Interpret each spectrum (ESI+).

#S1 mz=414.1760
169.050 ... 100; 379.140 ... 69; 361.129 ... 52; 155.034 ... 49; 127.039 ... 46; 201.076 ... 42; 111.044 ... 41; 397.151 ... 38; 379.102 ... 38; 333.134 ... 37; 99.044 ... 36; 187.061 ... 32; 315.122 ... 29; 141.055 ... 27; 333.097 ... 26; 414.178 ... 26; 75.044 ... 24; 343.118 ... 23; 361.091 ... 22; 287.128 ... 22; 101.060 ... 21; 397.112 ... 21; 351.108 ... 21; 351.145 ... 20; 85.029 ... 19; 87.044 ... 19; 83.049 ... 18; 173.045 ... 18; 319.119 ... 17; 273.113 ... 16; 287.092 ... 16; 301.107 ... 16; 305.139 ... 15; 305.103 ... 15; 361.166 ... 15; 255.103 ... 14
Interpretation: Ion C19H28NO9+, likely [M+NH4]+ of C19H24O9; structure open. Observed at 210 s.
Assigned peaks: m/z 75.044 C3H7O2+; m/z 83.049 C5H7O+; m/z 85.029 C4H5O2+; m/z 87.044 C4H7O2+; m/z 99.044 C5H7O2+; m/z 101.060 C5H9O2+; m/z 111.044 C6H7O2+; m/z 127.039 C6H7O3+; m/z 141.055 C7H9O3+; m/z 155.034 C7H7O4+; m/z 169.050 C8H9O4+; m/z 173.045 C7H9O5+; m/z 187.061 C8H11O5+; m/z 201.076 C9H13O5+; m/z 273.113 C16H17O4+ loss of C3H11NO5; m/z 287.092 C16H15O5+ loss of C3H13NO4; m/z 287.128 C17H19O4+ loss of C2H9NO5; m/z 301.107 C17H17O5+ loss of C2H11NO4; m/z 305.103 C16H17O6+ loss of C3H11NO3; m/z 305.139 C17H21O5+ loss of C2H7NO4; m/z 315.122 C18H19O5+ loss of CH9NO4; m/z 319.119 C17H19O6+ loss of C2H9NO3; m/z 333.097 C17H17O7+ loss of C2H11NO2; m/z 333.134 C18H21O6+ loss of CH7NO3; m/z 343.118 C19H19O6+ loss of H9NO3; m/z 351.108 C17H19O8+ loss of C2H9NO; m/z 361.129 C19H21O7+ loss of 2 H2O + NH3; m/z 379.140 C19H23O8+ loss of H2O + NH3; m/z 414.178 C19H28NO9+ (precursor)

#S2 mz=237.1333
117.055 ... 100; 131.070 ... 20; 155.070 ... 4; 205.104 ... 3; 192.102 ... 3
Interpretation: Ion C10H21O6+, likely [M+H]+ of C10H20O6; structure open. Observed at 211 s.
Assigned peaks: m/z 117.055 C5H9O3+ loss of C5H12O3; m/z 131.070 C6H11O3+ loss of C4H10O3; m/z 155.070 C8H11O3+ loss of C2H10O3

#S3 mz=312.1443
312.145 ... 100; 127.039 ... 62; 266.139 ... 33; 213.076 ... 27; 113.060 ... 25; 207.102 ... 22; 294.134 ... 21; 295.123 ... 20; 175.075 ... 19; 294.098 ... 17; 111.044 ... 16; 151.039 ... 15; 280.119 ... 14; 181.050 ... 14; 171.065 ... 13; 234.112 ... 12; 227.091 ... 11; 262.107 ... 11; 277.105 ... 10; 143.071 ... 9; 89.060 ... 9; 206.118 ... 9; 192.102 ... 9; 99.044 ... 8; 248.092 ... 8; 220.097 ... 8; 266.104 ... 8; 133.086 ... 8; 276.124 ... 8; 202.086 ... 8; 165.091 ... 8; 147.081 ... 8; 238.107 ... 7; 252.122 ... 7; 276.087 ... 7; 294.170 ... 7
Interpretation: Ion C15H22NO6+, likely [M+H]+ of C15H21NO6; structure open. Observed at 211 s.
Assigned peaks: m/z 89.060 C4H9O2+; m/z 99.044 C5H7O2+; m/z 111.044 C6H7O2+; m/z 113.060 C6H9O2+ loss of C9H13NO4; m/z 127.039 C6H7O3+ loss of C9H15NO3; m/z 133.086 C6H13O3+ loss of C9H9NO3; m/z 143.071 C7H11O3+ loss of C8H11NO3; m/z 147.081 C10H11O+ loss of C5H11NO5; m/z 151.039 C8H7O3+ loss of C7H15NO3; m/z 165.091 C10H13O2+ loss of C5H9NO4; m/z 171.065 C8H11O4+ loss of C7H11NO2; m/z 175.075 C11H11O2+ loss of C4H11NO4; m/z 181.050 C9H9O4+ loss of C6H13NO2; m/z 192.102 C11H14NO2+ loss of C4H8O4; m/z 202.086 C12H12NO2+ loss of C3H10O4; m/z 206.118 C12H16NO2+ loss of C3H6O4; m/z 207.102 C12H15O3+ loss of C3H7NO3; m/z 213.076 C10H13O5+ loss of C5H9NO; m/z 220.097 C12H14NO3+ loss of C3H8O3; m/z 227.091 C11H15O5+ loss of C4H7NO; m/z 234.112 C13H16NO3+ loss of C2H6O3; m/z 238.107 C12H16NO4+ loss of C3H6O2; m/z 248.092 C13H14NO4+ loss of C2H8O2; m/z 252.122 C13H18NO4+ loss of C2H4O2; m/z 262.107 C14H16NO4+ loss of CH6O2; m/z 266.139 C14H20NO4+ loss of CH2O2; m/z 276.124 C15H18NO4+ loss of 2 H2O; m/z 280.119 C14H18NO5+ loss of CH4O; m/z 294.134 C15H20NO5+ loss of H2O; m/z 312.145 C15H22NO6+ (precursor)

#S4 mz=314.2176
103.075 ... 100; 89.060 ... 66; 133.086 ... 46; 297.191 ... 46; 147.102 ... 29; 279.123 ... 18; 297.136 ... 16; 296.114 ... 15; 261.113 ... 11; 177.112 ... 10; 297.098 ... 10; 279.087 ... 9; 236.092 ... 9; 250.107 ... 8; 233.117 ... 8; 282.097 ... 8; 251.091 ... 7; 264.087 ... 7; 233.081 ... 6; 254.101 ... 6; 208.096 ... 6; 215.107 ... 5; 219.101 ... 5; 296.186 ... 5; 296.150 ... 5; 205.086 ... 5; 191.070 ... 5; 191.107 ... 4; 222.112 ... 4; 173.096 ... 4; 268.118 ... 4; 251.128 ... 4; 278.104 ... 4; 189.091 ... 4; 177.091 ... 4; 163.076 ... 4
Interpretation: Ion C13H32NO7+, likely [M+NH4]+ of C13H28O7; structure open. Observed at 214 s.
Ranked candidates for C13H28O7 [M+NH4]+: hexaethylene glycol monomethyl ether, COCCOCCOCCOCCOCCOCCO, p=46%; not listed, p=54%
Assigned peaks: m/z 89.060 C4H9O2+; m/z 103.075 C5H11O2+; m/z 133.086 C6H13O3+ loss of C7H19NO4; m/z 147.102 C7H15O3+ loss of C6H17NO4; m/z 297.191 C13H29O7+ loss of NH3

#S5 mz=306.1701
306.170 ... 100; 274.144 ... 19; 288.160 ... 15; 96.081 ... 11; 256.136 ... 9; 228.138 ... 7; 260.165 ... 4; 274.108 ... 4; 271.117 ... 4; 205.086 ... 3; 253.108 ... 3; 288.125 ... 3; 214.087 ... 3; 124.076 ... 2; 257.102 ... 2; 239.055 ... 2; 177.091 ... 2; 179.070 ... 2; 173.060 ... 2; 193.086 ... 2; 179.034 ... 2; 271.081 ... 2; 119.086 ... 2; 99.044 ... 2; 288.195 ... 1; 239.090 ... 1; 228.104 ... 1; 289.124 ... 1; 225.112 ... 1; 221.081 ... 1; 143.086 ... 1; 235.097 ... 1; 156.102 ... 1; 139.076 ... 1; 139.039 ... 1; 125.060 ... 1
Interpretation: Ion C17H24NO4+, likely [M+H]+ of C17H23NO4; structure open. Observed at 210 s.
Assigned peaks: m/z 96.081 C6H10N+; m/z 99.044 C5H7O2+; m/z 119.086 C9H11+ loss of C8H13NO4; m/z 124.076 C7H10NO+ loss of C10H14O3; m/z 125.060 C7H9O2+ loss of C10H15NO2; m/z 139.039 C7H7O3+ loss of C10H17NO; m/z 139.076 C8H11O2+ loss of C9H13NO2; m/z 143.086 C11H11+ loss of C6H13NO4; m/z 156.102 C8H14NO2+ loss of C9H10O2; m/z 173.060 C11H9O2+ loss of C6H15NO2; m/z 177.091 C11H13O2+ loss of C6H11NO2; m/z 179.034 C9H7O4+ loss of C8H17N; m/z 179.070 C10H11O3+ loss of C7H13NO; m/z 193.086 C11H13O3+ loss of C6H11NO; m/z 205.086 C12H13O3+ loss of C5H11NO; m/z 221.081 C12H13O4+ loss of C5H11N; m/z 225.112 C12H17O4+ loss of C5H7N; m/z 228.138 C15H18NO+ loss of C2H6O3; m/z 235.097 C13H15O4+ loss of C4H9N; m/z 260.165 C16H22NO2+ loss of CH2O2; m/z 274.144 C16H20NO3+ loss of CH4O; m/z 288.160 C17H22NO3+ loss of H2O; m/z 306.170 C17H24NO4+ (precursor)

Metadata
Source given for the study: Ocean Environmental Samples
Acquired on: Q Exactive
Method: Q Exactive
Title: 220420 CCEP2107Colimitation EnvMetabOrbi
